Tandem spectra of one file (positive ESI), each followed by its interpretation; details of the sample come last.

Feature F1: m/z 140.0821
98.0713/100 C4H8N3+ (loss of C2H2O)
122.0714/55 C6H8N3+ (loss of H2O)
140.0820/49 C6H10N3O+ (precursor)
116.9720/29
99.0553/16 C4H7N2O+ (loss of C2H3N)
58.0292/14 C2H4NO+ (loss of C4H6N2)
100.0505/8 C3H6N3O+ (loss of C3H4)
118.9675/8
95.0604/7 C5H7N2+ (loss of CH3NO)
97.0760/5 C5H9N2+ (loss of HNCO)
71.0606/5 C3H7N2+ (loss of C3H3NO)
99.0746/5
123.0916/4
123.0749/4
57.0452/4
59.0608/4
81.0448/3
56.0499/3
Composition C6H10N3O+; not identified further. Estimated probability 0.99. Eluted at 7.6 min.

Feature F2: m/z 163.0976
122.0714/100 C6H8N3+ (loss of C2H3N)
163.0977/82 C8H11N4+ (precursor)
54.0343/68 C3H4N+ (loss of C5H7N3)
81.0448/55 C4H5N2+ (loss of C4H6N2)
82.0526/54
123.0795/49 C6H9N3+•
136.0871/38 C7H10N3+ (loss of HCN)
140.0820/28
83.0605/11 C4H7N2+ (loss of C4H4N2)
95.0603/10 C5H7N2+ (loss of C3H4N2)
121.0635/10 C6H7N3+•
97.0760/9 C5H9N2+ (loss of C3H2N2)
98.0713/8 C4H8N3+ (loss of C4H3N)
80.0370/7
124.0867/6 C6H10N3+ (loss of C2HN)
121.0761/5 C7H9N2+ (loss of CH2N2)
148.0869/4
120.0556/4
Composition C8H11N4+; not identified further. Estimated probability 1.00. Eluted at 7.5 min.

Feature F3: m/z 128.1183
111.0918/100 C6H11N2+ (loss of NH3)
70.0654/26 C4H8N+ (loss of C2H6N2)
59.0608/17 C2H7N2+ (loss of C4H7N)
128.1183/12 C6H14N3+ (precursor)
60.0448/11
85.0761/10 C4H9N2+ (loss of C2H5N)
112.0951/8
83.0605/7 C4H7N2+ (loss of C2H7N)
85.0397/3
86.0601/2
58.0656/2
87.0917/1
84.0809/1
71.0687/1
87.0554/1
Composition C6H14N3+; not identified further. Estimated probability 1.00. Eluted at 7.5 min.
Possible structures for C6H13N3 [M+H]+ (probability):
  2-(2-methyl-4,5-dihydroimidazol-1-yl)ethanamine, CC1=NCCN1CCN: 0.10
  not listed: 0.90

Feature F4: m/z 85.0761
85.0761/100 C4H9N2+ (precursor)
58.0656/24 C3H8N+ (loss of HCN)
68.0498/15 C4H6N+ (loss of NH3)
56.0500/7 C3H6N+ (loss of CH3N)
57.0533/5
69.0582/1
70.0660/1
69.0541/1
Likely formula C4H8N2 ([M+H]+, ion C4H9N2+). Estimated probability 0.86. Eluted at 7.5 min.

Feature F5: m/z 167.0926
125.0823/100 C5H9N4+ (loss of C2H2O)
124.0872/18 C6H10N3+ (loss of HNCO)
167.0924/13 C7H11N4O+ (precursor)
126.0863/6
150.1027/3
109.0762/2
83.0604/2
122.0715/2
107.0605/2
59.0608/2
111.0918/1
126.0665/1
98.0712/1
148.0867/1
126.1016/1
81.0449/1
Likely formula C7H10N4O ([M+H]+, ion C7H11N4O+). Class: Organonitrogen compounds. Estimated probability 0.95. Eluted at 7.4 min.
Possible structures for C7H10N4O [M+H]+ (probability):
  CC(=O)Nc1nc(C)nc(C)n1 (in silico): 0.06
  CC(=O)Nc1nnc(C)c(C)n1 (in silico): 0.05
  N-[6-(methylamino)pyrimidin-4-yl]acetamide, CNc1cc(NC(C)=O)ncn1: 0.04
  not listed: 0.85

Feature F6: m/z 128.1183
111.0917/100 C6H11N2+ (loss of NH3)
70.0654/26 C4H8N+ (loss of C2H6N2)
59.0608/16 C2H7N2+ (loss of C4H7N)
128.1183/13 C6H14N3+ (precursor)
60.0448/10
85.0761/10 C4H9N2+ (loss of C2H5N)
112.0950/8
83.0605/6 C4H7N2+ (loss of C2H7N)
85.0397/3
86.0601/2
58.0656/2
87.0916/2
71.0687/1
84.0808/1
Composition C6H14N3+; not identified further. Estimated probability 1.00. Eluted at 7.6 min.
Possible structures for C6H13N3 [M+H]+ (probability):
  2-(2-methyl-4,5-dihydroimidazol-1-yl)ethanamine, CC1=NCCN1CCN: 0.10
  not listed: 0.90

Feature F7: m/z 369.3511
369.3515/100 C27H45+ (precursor)
147.1170/76 C11H15+
161.1324/67 C12H17+
95.0855/61 C7H11+
109.1013/59 C8H13+
135.1171/46 C10H15+
81.0700/44 C6H9+
175.1483/29 C13H19+ (loss of C14H26)
149.1326/27 C11H17+
123.1169/26 C9H15+
121.1013/26 C9H13+
83.0857/25 C6H11+
107.0856/20 C8H11+
69.0702/19 C5H9+
97.1012/18 C7H13+
133.1015/18 C10H13+
71.0857/17 C5H11+
119.0855/15 C9H11+
Composition C27H45+; not identified further. Class: Steroids and steroid derivatives. Estimated probability 1.00. Eluted at 7.7 min.

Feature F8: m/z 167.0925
125.0824/100 C5H9N4+ (loss of C2H2O)
124.0872/15 C6H10N3+ (loss of HNCO)
167.0925/13 C7H11N4O+ (precursor)
126.0858/6
150.1026/3
109.0762/3
122.0715/2
59.0608/2
83.0605/2
111.0918/2
107.0604/2
126.1021/1
126.0663/1
97.0760/1
81.0449/1
98.0713/1
148.0869/1
Likely formula C7H10N4O ([M+H]+, ion C7H11N4O+). Class: Organonitrogen compounds. Estimated probability 0.95. Eluted at 7.6 min.
Possible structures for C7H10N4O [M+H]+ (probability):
  CC(=O)Nc1nc(C)nc(C)n1 (in silico): 0.06
  CC(=O)Nc1nnc(C)c(C)n1 (in silico): 0.05
  N-[6-(methylamino)pyrimidin-4-yl]acetamide, CNc1cc(NC(C)=O)ncn1: 0.04
  not listed: 0.85

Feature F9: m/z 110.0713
110.0714/100 C5H8N3+ (precursor)
69.0450/26 C3H5N2+ (loss of C2H3N)
70.0654/14 C4H8N+ (loss of CN2)
68.0498/12 C4H6N+ (loss of CH2N2)
97.0095/11
88.0042/10
83.0605/5 C4H7N2+ (loss of HCN)
93.0447/3 C5H5N2+ (loss of NH3)
87.0040/2
70.0528/2
98.0071/2
89.0019/2
81.0449/1
56.0500/1
67.0294/1
94.0650/1
82.0526/1
106.0148/1
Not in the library, but it fragments like Betazole (NCCc1cc[nH]n1) offset by -2.0157 = -H2. Ion C5H8N3+, neutral C5H7N3. The scaffold is a hypothesis. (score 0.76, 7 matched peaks). Eluted at 7.3 min.

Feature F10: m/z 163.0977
122.0714/100 C6H8N3+ (loss of C2H3N)
163.0977/80 C8H11N4+ (precursor)
54.0343/80 C3H4N+ (loss of C5H7N3)
82.0526/62
81.0449/61 C4H5N2+ (loss of C4H6N2)
123.0795/53 C6H9N3+•
136.0871/41 C7H10N3+ (loss of HCN)
140.0820/28
83.0605/13 C4H7N2+ (loss of C4H4N2)
121.0636/11 C6H7N3+•
95.0603/10 C5H7N2+ (loss of C3H4N2)
97.0761/9 C5H9N2+ (loss of C3H2N2)
98.0713/9 C4H8N3+ (loss of C4H3N)
80.0370/7
124.0867/6 C6H10N3+ (loss of C2HN)
121.0762/4 C7H9N2+ (loss of CH2N2)
148.0867/4
107.0604/4
Composition C8H11N4+; not identified further. Estimated probability 1.00. Eluted at 7.7 min.

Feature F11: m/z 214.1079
173.0823/100 C9H9N4+ (loss of C2H3N)
174.0902/53 C9H10N4+•
133.0638/31 C7H7N3+•
132.0558/26 C7H6N3+ (loss of C4H6N2)
214.1092/23 C11H12N5+ (precursor)
175.0983/17 C9H11N4+ (loss of C2HN)
134.0713/17 C7H8N3+ (loss of C4H4N2)
150.1027/13
92.0378/10
68.0503/8 C4H6N+ (loss of C7H6N4)
200.0963/7
91.0301/7 C5H3N2+ (loss of C6H9N3)
122.0725/6
81.0456/6 C4H5N2+ (loss of C7H7N3)
88.0765/5
93.0457/5 C5H5N2+ (loss of C6H7N3)
187.1005/5
120.0572/5
Composition C11H12N5+; not identified further. Estimated probability 0.96. Eluted at 7.3 min.

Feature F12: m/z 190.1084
149.0821/100 C7H9N4+ (loss of C2H3N)
67.0294/32 C3H3N2+ (loss of C6H9N3)
148.0869/22 C8H10N3+ (loss of CH2N2)
80.0496/18 C5H6N+ (loss of C4H6N4)
107.0604/16 C6H7N2+ (loss of C3H5N3)
124.0871/14 C6H10N3+ (loss of C3H2N2)
190.1118/13
108.0558/12 C5H6N3+ (loss of C4H6N2)
110.0713/8 C5H8N3+ (loss of C4H4N2)
150.0904/7
109.0761/5 C6H9N2+ (loss of C3H3N3)
173.0825/5 C9H9N4+ (loss of NH3)
163.0998/5
167.0066/4
122.0712/4 C6H8N3+ (loss of C3H4N2)
111.0794/4
150.1044/4
85.0397/3
Composition C9H12N5+; not identified further. Estimated probability 0.99. Eluted at 7.4 min.

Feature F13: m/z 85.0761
85.0761/100 C4H9N2+ (precursor)
58.0656/22 C3H8N+ (loss of HCN)
68.0498/14 C4H6N+ (loss of NH3)
56.0500/7 C3H6N+ (loss of CH3N)
57.0533/3
69.0580/1
70.0659/1
69.0541/1
Composition C4H9N2+; not identified further. Estimated probability 0.92. Eluted at 7.4 min.

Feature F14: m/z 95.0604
95.0604/100 C5H7N2+ (precursor)
54.0343/44 C3H4N+ (loss of C2H3N)
68.0498/10 C4H6N+ (loss of HCN)
81.0448/7 C4H5N2+ (loss of CH2)
55.0295/4 C2H3N2+ (loss of C3H4)
55.0421/3
56.0499/2 C3H6N+ (loss of C2HN)
55.0378/2
69.0450/1
70.0290/1
78.0340/1
93.0448/1
67.0294/1
66.0342/1
70.0653/1
80.0497/1
69.0533/1
67.0419/1
Composition C5H7N2+; not identified further. Estimated probability 0.92. Eluted at 7.5 min.

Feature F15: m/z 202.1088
161.0822/100 C8H9N4+ (loss of C2H3N)
202.1090/17 C10H12N5+ (precursor)
120.0558/14 C6H6N3+ (loss of C4H6N2)
179.0928/13
162.0871/9
93.0448/5 C5H5N2+ (loss of C5H7N3)
79.0292/4
121.0644/3
134.0715/3
68.0498/2
95.0603/2
119.0605/2
81.0448/2
124.0873/2
163.0983/2
136.0872/2
122.0716/2
175.0983/1
Composition C10H12N5+; not identified further. Estimated probability 0.99. Eluted at 7.3 min.

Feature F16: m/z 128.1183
111.0917/100 C6H11N2+ (loss of NH3)
70.0654/25 C4H8N+ (loss of C2H6N2)
59.0608/18 C2H7N2+ (loss of C4H7N)
128.1182/12 C6H14N3+ (precursor)
60.0448/10
85.0760/10 C4H9N2+ (loss of C2H5N)
112.0950/8
83.0604/7 C4H7N2+ (loss of C2H7N)
85.0396/3
86.0600/2
58.0656/1
84.0807/1
71.0687/1
87.0917/1
87.0553/1
Composition C6H14N3+; not identified further. Estimated probability 1.00. Eluted at 7.3 min.
Possible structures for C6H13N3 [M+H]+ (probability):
  2-(2-methyl-4,5-dihydroimidazol-1-yl)ethanamine, CC1=NCCN1CCN: 0.10
  not listed: 0.90

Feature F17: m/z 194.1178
194.1178/100 C11H16NO2+ (precursor)
135.0443/51 C8H7O2+ (loss of C3H9N)
58.0656/16 C3H8N+ (loss of C8H8O2)
136.0873/11 C9H12O+•
112.0870/8
110.0715/8
111.0916/7
153.1136/7
136.0496/6
151.1000/4
177.1137/4
85.0761/4
149.0828/4
124.0870/4
59.0613/4
122.0728/3
70.0660/3 C4H8N+ (loss of C7H8O2)
138.1046/3
Composition C11H16NO2+; not identified further. Estimated probability 0.99. Eluted at 7.7 min.

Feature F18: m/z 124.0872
82.0527/100
124.0871/94 C6H10N3+ (precursor)
83.0605/34 C4H7N2+ (loss of C2H3N)
81.0449/26 C4H5N2+ (loss of C2H5N)
83.0559/11
107.0604/9 C6H7N2+ (loss of NH3)
56.0500/5 C3H6N+ (loss of C3H4N2)
97.0761/5 C5H9N2+ (loss of HCN)
96.0682/5
54.0343/3
95.0603/3
68.0498/3
80.0495/2
84.0557/2
85.0760/2
70.0654/2
109.0760/1
58.0656/1
Composition C6H10N3+; not identified further. Estimated probability 1.00. Eluted at 7.5 min.

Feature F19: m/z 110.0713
110.0714/100 C5H8N3+ (precursor)
69.0450/25 C3H5N2+ (loss of C2H3N)
70.0654/14 C4H8N+ (loss of CN2)
68.0498/13 C4H6N+ (loss of CH2N2)
97.0096/8
88.0043/7
83.0605/5 C4H7N2+ (loss of HCN)
93.0447/3 C5H5N2+ (loss of NH3)
70.0528/2
87.0042/1
56.0500/1
94.0652/1
98.0074/1
89.0020/1
81.0449/1
95.0604/1
82.0526/1
67.0295/1
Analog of Betazole (NCCc1cc[nH]n1); mass difference -2.0157, -H2. Likely C5H7N3, observed as [M+H]+. The formula is firmer than the structure. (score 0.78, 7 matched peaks). Eluted at 7.7 min.

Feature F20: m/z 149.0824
67.0294/100 C3H3N2+ (loss of C4H6N2)
108.0683/14 C6H8N2+•
149.0822/11 C7H9N4+ (precursor)
107.0604/7 C6H7N2+ (loss of CH2N2)
109.0765/6 C6H9N2+ (loss of CN2)
122.0714/5 C6H8N3+ (loss of HCN)
68.0327/4
108.0568/3
68.0498/3
91.0542/3
111.0791/3
66.0342/3
110.0715/3
81.0449/2
140.0820/2
124.0872/2
85.0397/1
110.0842/1
Composition C7H9N4+; not identified further. Estimated probability 1.00. Eluted at 7.3 min.
Possible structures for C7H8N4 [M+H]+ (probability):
  (2,6-dimethylpyrimidin-4-yl)cyanamide, Cc1cc(NC#N)nc(C)n1: 0.26
  (4,6-Dimethylpyrimidin-2-yl)cyanamide, Cc1cc(C)nc(NC#N)n1: 0.12
  5,7-dimethyl-[1,2,4]triazolo[1,5-a]pyrimidine, Cc1cc(C)n2ncnc2n1: 0.09
  not listed: 0.53

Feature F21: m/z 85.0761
85.0761/100 C4H9N2+ (precursor)
58.0656/23 C3H8N+ (loss of HCN)
68.0498/13 C4H6N+ (loss of NH3)
56.0500/7 C3H6N+ (loss of CH3N)
57.0533/4
70.0660/1
69.0536/1
69.0582/1
71.0612/1
59.0693/1
Likely formula C4H8N2 ([M+H]+, ion C4H9N2+). Estimated probability 0.86. Eluted at 7.7 min.

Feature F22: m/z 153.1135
112.0871/100 C5H10N3+ (loss of C2H3N)
111.0794/49
111.0915/34 C6H11N2+ (loss of CH2N2)
153.1134/30 C7H13N4+ (precursor)
110.0714/27 C5H8N3+ (loss of C2H5N)
136.0871/24 C7H10N3+ (loss of NH3)
95.0604/18 C5H7N2+ (loss of C2H6N2)
70.0654/14 C4H8N+ (loss of C3H5N3)
71.0606/12 C3H7N2+ (loss of C4H6N2)
85.0761/12 C4H9N2+ (loss of C3H4N2)
83.0605/7 C4H7N2+ (loss of C3H6N2)
97.0760/6 C5H9N2+ (loss of C2H4N2)
109.0761/6 C6H9N2+ (loss of CH4N2)
113.0900/5
72.0446/5
124.0871/5 C6H10N3+ (loss of CH3N)
68.0498/5 C4H6N+ (loss of C3H7N3)
59.0608/4 C2H7N2+ (loss of C5H6N2)
Composition C7H13N4+; not identified further. Estimated probability 0.98. Eluted at 7.4 min.

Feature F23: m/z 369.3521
369.3513/100 C27H45+ (precursor)
147.1169/86 C11H15+
161.1324/60 C12H17+
109.1012/52 C8H13+
95.0855/48 C7H11+
135.1168/47 C10H15+
81.0700/37 C6H9+
175.1480/28 C13H19+ (loss of C14H26)
149.1326/25 C11H17+
83.0857/25 C6H11+
97.1013/23 C7H13+
121.1025/21
71.0858/20 C5H11+
133.1015/20 C10H13+
119.0857/17 C9H11+
107.0856/17 C8H11+
123.1168/16 C9H15+
69.0702/16 C5H9+
Composition C27H45+; not identified further. Class: Steroids and steroid derivatives. Estimated probability 1.00. Eluted at 7.3 min.

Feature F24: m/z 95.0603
95.0603/100 C5H7N2+ (precursor)
54.0343/42 C3H4N+ (loss of C2H3N)
68.0498/11 C4H6N+ (loss of HCN)
81.0448/7 C4H5N2+ (loss of CH2)
55.0295/4 C2H3N2+ (loss of C3H4)
55.0421/4
56.0499/2 C3H6N+ (loss of C2HN)
55.0378/2
69.0450/1
78.0340/1
70.0290/1
67.0294/1
66.0342/1
52.0187/1
70.0653/1
93.0447/1
67.0420/1
80.0496/1
Composition C5H7N2+; not identified further. Estimated probability 0.92. Eluted at 7.3 min.

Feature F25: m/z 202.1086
161.0821/100 C8H9N4+ (loss of C2H3N)
202.1089/18 C10H12N5+ (precursor)
120.0558/15 C6H6N3+ (loss of C4H6N2)
179.0928/13
162.0867/10
93.0448/5 C5H5N2+ (loss of C5H7N3)
79.0292/4 C4H3N2+ (loss of C6H9N3)
134.0714/4
121.0645/3
95.0603/3
119.0604/2
68.0498/2
122.0716/2
124.0870/2
175.0977/2
149.0822/2
163.0983/2
135.0669/2
Composition C10H12N5+; not identified further. Estimated probability 0.99. Eluted at 7.7 min.

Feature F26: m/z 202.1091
161.0822/100 C8H9N4+ (loss of C2H3N)
202.1090/17 C10H12N5+ (precursor)
120.0558/15 C6H6N3+ (loss of C4H6N2)
179.0928/13
162.0866/11
93.0449/5 C5H5N2+ (loss of C5H7N3)
79.0292/5 C4H3N2+ (loss of C6H9N3)
134.0716/4
121.0642/4
68.0498/2
119.0606/2
124.0874/2
95.0602/2
122.0721/2
81.0450/2
136.0874/2
175.0983/2
149.0823/1
Composition C10H12N5+; not identified further. Estimated probability 0.99. Eluted at 7.5 min.

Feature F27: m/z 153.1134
112.0872/100 C5H10N3+ (loss of C2H3N)
111.0795/52
111.0915/33 C6H11N2+ (loss of CH2N2)
153.1134/32 C7H13N4+ (precursor)
110.0714/28 C5H8N3+ (loss of C2H5N)
136.0872/24 C7H10N3+ (loss of NH3)
95.0604/18 C5H7N2+ (loss of C2H6N2)
70.0654/13 C4H8N+ (loss of C3H5N3)
71.0607/12 C3H7N2+ (loss of C4H6N2)
85.0761/10 C4H9N2+ (loss of C3H4N2)
109.0761/8 C6H9N2+ (loss of CH4N2)
83.0605/6 C4H7N2+ (loss of C3H6N2)
97.0761/6 C5H9N2+ (loss of C2H4N2)
68.0498/5 C4H6N+ (loss of C3H7N3)
113.0902/5
72.0447/4
124.0873/4 C6H10N3+ (loss of CH3N)
59.0609/4 C2H7N2+ (loss of C5H6N2)
Composition C7H13N4+; not identified further. Estimated probability 0.98. Eluted at 7.6 min.

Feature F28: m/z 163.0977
122.0714/100 C6H8N3+ (loss of C2H3N)
163.0977/78 C8H11N4+ (precursor)
54.0343/75 C3H4N+ (loss of C5H7N3)
81.0448/59 C4H5N2+ (loss of C4H6N2)
82.0526/56
123.0794/47 C6H9N3+•
136.0871/37 C7H10N3+ (loss of HCN)
140.0820/32
121.0636/11 C6H7N3+•
83.0605/11 C4H7N2+ (loss of C4H4N2)
95.0603/10 C5H7N2+ (loss of C3H4N2)
98.0712/8 C4H8N3+ (loss of C4H3N)
97.0760/8 C5H9N2+ (loss of C3H2N2)
124.0883/6
80.0370/5
121.0763/5 C7H9N2+ (loss of CH2N2)
148.0869/4
120.0557/3
Composition C8H11N4+; not identified further. Estimated probability 1.00. Eluted at 7.3 min.

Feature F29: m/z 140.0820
98.0713/100 C4H8N3+ (loss of C2H2O)
122.0714/55 C6H8N3+ (loss of H2O)
140.0820/52 C6H10N3O+ (precursor)
116.9720/19
99.0553/16 C4H7N2O+ (loss of C2H3N)
58.0292/12 C2H4NO+ (loss of C4H6N2)
95.0604/7 C5H7N2+ (loss of CH3NO)
100.0505/7 C3H6N3O+ (loss of C3H4)
118.9675/5
99.0746/5
71.0606/5 C3H7N2+ (loss of C3H3NO)
97.0760/5 C5H9N2+ (loss of HNCO)
123.0748/4
57.0452/4
123.0917/3
59.0608/3
81.0447/3
56.0499/3
Likely formula C6H9N3O ([M+H]+, ion C6H10N3O+). Estimated probability 0.85. Eluted at 7.4 min.

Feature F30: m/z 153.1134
112.0871/100 C5H10N3+ (loss of C2H3N)
111.0794/53
111.0915/34 C6H11N2+ (loss of CH2N2)
110.0714/30 C5H8N3+ (loss of C2H5N)
153.1133/30 C7H13N4+ (precursor)
136.0871/28 C7H10N3+ (loss of NH3)
95.0603/20 C5H7N2+ (loss of C2H6N2)
70.0654/14 C4H8N+ (loss of C3H5N3)
71.0606/12 C3H7N2+ (loss of C4H6N2)
85.0761/12 C4H9N2+ (loss of C3H4N2)
109.0761/8 C6H9N2+ (loss of CH4N2)
83.0604/7 C4H7N2+ (loss of C3H6N2)
97.0759/7 C5H9N2+ (loss of C2H4N2)
113.0901/6
68.0497/5 C4H6N+ (loss of C3H7N3)
83.0493/4
124.0871/4
72.0446/4
Composition C7H13N4+; not identified further. Estimated probability 0.98. Eluted at 7.3 min.

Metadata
Organism or sample type: Mus musculus
MS platform: Q-Exactive
Preparation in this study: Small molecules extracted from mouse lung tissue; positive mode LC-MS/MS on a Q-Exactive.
Sample metadata: genotype: LDLR knockout; treatment: air control; method: positive mode LC-MS/MS, Q-Exactive; setting: On counter; material: lung tissue; medium: high-fat diet; time: 4 weeks; latitude and longitude as deposited: 32.84 N, 117.26 W
Title: Mouse Lung Tissue Extract
